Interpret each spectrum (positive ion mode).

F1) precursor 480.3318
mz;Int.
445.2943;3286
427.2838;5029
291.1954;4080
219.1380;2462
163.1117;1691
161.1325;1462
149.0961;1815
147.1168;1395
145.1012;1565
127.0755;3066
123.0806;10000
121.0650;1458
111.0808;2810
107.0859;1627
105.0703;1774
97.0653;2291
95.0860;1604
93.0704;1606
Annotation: Ion formula C27H46NO6+; adduct and structure open. Confidence 0.99. Elutes at 625 s.

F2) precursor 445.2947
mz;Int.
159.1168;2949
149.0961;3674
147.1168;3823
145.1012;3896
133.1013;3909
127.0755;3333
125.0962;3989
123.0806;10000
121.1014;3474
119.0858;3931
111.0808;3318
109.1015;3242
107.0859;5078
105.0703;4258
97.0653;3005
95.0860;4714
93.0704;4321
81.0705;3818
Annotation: Ion formula C27H41O5+; adduct and structure open. Confidence 0.98. May be an in-source fragment of F1. Elutes at 625 s.

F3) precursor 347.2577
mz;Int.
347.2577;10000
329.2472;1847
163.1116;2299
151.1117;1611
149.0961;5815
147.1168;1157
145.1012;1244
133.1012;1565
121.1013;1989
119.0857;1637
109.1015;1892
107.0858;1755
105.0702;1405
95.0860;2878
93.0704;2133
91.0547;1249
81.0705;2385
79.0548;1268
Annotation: Level 3: related to FA 18:4;O, with +C4H6 (+54.0470 Da). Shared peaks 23, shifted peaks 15. That gives C22H34O3 ([M+H]+). Treat the relationship as a lead only. Elutes at 626 s.

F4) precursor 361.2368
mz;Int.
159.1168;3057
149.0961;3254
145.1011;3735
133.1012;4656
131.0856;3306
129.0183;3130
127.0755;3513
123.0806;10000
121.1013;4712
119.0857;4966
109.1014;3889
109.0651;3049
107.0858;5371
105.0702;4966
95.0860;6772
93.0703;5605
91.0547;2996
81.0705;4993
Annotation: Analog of terpestacin (CC1=CCC2(C)C(=O)C(=O)C(=C(C)CO)C2CCC(C)C(O)CCC(C)=CCC1); mass difference -42.0470, -C3H6. 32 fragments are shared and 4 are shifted. That gives C22H32O4 ([M+H]+). The formula is firmer than the structure. Elutes at 626 s.

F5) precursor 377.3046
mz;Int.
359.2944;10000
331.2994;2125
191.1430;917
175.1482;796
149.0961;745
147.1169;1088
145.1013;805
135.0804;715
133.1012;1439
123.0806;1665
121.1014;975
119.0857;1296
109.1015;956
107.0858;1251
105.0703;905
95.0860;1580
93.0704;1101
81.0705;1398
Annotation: Ion formula C24H41O3+; adduct and structure open. Confidence 0.99. Elutes at 627 s.
Chance of each structure for C24H40O3 [M+H]+: CCCCCc1oc(C=CCCCCCCCCCCC(=O)O)c(C)c1C (in silico) (12%); something else (88%)

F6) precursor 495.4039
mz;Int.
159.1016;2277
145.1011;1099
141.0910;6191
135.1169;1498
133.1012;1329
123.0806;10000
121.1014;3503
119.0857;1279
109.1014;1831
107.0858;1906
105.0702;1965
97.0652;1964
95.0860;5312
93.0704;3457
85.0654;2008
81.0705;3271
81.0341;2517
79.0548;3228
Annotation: Ion formula C30H55O5+; adduct and structure open. Confidence 0.93. Elutes at 627 s.

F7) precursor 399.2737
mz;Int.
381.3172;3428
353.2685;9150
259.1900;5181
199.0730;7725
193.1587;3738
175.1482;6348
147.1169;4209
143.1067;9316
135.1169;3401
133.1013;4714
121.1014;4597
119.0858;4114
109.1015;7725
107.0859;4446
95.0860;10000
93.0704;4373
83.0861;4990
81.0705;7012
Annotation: C22H39O6+; most likely C22H38O6 as [M+H]+. No structure assigned. Confidence 0.72. Elutes at 629 s.

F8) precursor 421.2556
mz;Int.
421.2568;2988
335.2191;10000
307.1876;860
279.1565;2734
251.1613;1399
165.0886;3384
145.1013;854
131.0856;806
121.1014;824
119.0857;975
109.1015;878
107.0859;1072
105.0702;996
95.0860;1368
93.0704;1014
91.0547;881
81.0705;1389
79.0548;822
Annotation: Ion formula C22H38NaO6+; adduct and structure open. This ion alone may not settle the call. Confidence 0.97. Elutes at 629 s.

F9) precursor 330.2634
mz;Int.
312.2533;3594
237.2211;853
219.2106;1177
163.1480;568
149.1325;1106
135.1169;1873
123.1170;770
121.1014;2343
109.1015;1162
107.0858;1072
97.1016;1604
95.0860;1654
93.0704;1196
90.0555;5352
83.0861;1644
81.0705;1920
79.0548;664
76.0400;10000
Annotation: C18H35NO4, [M+H]+: 3-hydroxyhexadecanoyl glycine or an isomer (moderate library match). CCCCCCCCCCCCCC(O)CC(=O)NCC(=O)O Chain, branch and double-bond positions are not determined. Class: Organic acids and derivatives > Carboxylic acids and derivatives. Elutes at 629 s.

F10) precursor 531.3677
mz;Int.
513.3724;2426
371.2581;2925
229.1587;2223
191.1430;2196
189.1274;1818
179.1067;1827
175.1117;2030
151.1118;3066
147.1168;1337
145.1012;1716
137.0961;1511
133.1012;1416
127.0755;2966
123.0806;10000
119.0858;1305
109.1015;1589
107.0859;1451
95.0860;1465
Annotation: Ion formula C32H51O6+; adduct and structure open. Confidence 0.98. Elutes at 629 s.

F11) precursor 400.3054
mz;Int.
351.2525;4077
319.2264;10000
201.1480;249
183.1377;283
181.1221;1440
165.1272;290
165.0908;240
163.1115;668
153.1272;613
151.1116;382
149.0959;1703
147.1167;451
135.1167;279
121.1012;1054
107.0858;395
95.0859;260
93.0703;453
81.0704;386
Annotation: Ion formula C22H42NO5+; adduct and structure open. Confidence 1.00. Elutes at 631 s.

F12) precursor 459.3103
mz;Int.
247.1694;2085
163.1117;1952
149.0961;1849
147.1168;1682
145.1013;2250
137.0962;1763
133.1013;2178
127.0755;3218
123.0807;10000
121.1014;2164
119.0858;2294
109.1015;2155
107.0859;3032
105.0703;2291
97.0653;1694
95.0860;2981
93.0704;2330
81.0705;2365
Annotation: Ion formula C28H43O5+; adduct and structure open. Confidence 1.00. Elutes at 631 s.

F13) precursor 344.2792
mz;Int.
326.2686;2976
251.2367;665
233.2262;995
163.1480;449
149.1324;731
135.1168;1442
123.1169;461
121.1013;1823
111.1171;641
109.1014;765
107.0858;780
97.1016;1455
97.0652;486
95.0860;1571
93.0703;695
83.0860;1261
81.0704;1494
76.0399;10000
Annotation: Ion formula C19H38NO4+; adduct and structure open. Class: Carboxylic acids and derivatives. Confidence 1.00. Elutes at 632 s.

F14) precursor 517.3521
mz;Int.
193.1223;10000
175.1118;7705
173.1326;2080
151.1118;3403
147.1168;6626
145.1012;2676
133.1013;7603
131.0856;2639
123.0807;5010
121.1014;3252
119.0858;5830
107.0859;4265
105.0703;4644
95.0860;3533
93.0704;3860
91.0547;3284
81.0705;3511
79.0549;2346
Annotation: Ion formula C31H49O6+; adduct and structure open. Confidence 1.00. Elutes at 632 s.

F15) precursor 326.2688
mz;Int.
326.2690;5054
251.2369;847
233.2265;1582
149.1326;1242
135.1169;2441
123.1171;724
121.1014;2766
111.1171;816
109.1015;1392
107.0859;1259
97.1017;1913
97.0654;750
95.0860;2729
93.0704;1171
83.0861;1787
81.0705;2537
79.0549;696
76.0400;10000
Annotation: Ion formula C19H36NO3+; adduct and structure open. Class: Carboxylic acids and derivatives. Confidence 1.00. Elutes at 633 s.

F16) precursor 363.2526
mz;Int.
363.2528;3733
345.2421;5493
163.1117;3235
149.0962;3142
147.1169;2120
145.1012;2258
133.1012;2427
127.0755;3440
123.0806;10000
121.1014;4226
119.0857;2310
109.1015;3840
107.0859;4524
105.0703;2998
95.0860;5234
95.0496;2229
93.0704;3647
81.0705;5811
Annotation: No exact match. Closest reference: FA 18:3;O2 ([M+H-H2O]+ 293.2111), shifted by +70.0419 (+C4H6O). (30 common, 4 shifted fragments) That gives C22H35O4+. The link is tentative. Elutes at 634 s.

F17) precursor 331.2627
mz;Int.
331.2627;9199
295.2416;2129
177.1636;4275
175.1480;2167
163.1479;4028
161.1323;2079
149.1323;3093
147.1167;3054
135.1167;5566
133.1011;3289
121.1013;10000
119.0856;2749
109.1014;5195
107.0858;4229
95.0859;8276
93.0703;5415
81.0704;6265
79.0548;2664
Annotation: Ion formula C22H35O2+; adduct and structure open. Class: Fatty Acyls. Confidence 1.00. Elutes at 634 s.

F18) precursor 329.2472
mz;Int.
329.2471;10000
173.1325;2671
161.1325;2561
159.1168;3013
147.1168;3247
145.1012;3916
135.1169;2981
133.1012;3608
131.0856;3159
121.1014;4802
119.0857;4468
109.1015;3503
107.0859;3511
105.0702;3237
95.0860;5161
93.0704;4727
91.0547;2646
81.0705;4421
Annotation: Ion formula C22H33O2+; adduct and structure open. Confidence 1.00. Elutes at 637 s.

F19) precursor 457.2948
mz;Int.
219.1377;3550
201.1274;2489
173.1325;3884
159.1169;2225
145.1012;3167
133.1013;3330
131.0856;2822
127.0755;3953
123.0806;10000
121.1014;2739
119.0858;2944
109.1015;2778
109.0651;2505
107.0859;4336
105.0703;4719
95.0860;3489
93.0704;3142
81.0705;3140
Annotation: Ion formula C28H41O5+; adduct and structure open. Confidence 0.99. Elutes at 637 s.

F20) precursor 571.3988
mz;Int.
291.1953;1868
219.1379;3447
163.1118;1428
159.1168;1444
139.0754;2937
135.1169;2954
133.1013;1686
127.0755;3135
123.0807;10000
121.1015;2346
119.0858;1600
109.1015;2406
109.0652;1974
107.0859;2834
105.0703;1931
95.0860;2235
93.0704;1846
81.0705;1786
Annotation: Level 4: C35H55O6+. Elutes at 638 s.

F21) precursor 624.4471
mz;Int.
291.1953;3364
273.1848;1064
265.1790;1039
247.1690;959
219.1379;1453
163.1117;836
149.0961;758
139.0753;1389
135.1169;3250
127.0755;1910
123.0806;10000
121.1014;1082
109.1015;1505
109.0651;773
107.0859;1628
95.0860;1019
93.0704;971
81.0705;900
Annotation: C35H62NO8+; most likely C35H58O8 as [M+NH4]+. No structure assigned. Confidence 0.94. Elutes at 638 s.

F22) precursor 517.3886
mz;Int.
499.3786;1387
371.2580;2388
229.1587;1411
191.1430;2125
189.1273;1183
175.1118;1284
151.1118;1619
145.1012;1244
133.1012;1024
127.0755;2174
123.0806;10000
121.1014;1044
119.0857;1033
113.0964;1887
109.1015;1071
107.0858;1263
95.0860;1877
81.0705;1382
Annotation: Ion formula probably C32H53O5+. Confidence 0.78. Elutes at 639 s.

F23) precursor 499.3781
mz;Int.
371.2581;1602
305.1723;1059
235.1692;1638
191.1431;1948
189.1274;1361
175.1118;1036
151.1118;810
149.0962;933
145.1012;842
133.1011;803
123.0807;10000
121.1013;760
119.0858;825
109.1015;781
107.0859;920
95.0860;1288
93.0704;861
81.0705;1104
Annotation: Ion formula probably C32H51O4+. Confidence 0.86. Elutes at 640 s.

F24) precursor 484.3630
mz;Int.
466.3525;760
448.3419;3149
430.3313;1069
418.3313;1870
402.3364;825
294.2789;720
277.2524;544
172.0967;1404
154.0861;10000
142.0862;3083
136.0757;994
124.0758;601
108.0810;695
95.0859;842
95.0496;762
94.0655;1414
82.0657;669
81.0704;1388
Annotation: C27H50NO6+; most likely C27H49NO6 as [M+H]+. No structure assigned. Confidence 0.83. Elutes at 640 s.

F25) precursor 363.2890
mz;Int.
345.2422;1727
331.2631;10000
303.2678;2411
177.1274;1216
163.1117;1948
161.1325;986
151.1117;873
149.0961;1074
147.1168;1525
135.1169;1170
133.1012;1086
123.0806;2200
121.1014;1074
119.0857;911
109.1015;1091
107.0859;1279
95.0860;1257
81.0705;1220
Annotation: Ion formula C23H39O3+; adduct and structure open. Confidence 1.00. Elutes at 641 s.

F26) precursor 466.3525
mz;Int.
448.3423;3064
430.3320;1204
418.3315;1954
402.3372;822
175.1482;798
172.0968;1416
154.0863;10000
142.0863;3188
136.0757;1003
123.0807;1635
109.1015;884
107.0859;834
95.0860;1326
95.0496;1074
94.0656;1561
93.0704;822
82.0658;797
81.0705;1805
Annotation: Ion formula probably C27H48NO5+. Confidence 0.77. Elutes at 641 s.

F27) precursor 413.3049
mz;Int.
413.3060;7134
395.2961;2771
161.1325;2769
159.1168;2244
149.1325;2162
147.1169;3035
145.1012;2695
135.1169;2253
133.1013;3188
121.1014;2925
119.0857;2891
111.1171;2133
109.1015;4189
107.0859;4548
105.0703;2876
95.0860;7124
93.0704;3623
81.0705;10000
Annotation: Ion formula C27H41O3+; adduct and structure open. Class: Steroids and steroid derivatives. Confidence 1.00. Elutes at 642 s.

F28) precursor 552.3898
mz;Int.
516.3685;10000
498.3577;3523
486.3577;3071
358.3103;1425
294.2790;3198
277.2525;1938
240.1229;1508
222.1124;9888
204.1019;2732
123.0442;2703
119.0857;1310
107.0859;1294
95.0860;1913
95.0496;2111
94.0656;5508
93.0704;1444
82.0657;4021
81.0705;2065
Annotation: Ion formula probably C31H54NO7+. Confidence 0.77. Elutes at 642 s.

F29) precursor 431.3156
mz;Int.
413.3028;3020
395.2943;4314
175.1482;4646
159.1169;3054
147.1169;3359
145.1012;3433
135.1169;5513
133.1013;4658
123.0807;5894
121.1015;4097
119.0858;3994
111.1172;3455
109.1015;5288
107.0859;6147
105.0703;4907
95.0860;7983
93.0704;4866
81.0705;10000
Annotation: Ion formula C27H43O4+; adduct and structure open. Confidence 1.00. Elutes at 643 s.

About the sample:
Source given for the study: environmental samples
Acquired on: Q Exactive
Extract: PPL solid-phase extraction
Setting: sea foam
Method: positive mode
Material: seawater dissolved organic matter
Data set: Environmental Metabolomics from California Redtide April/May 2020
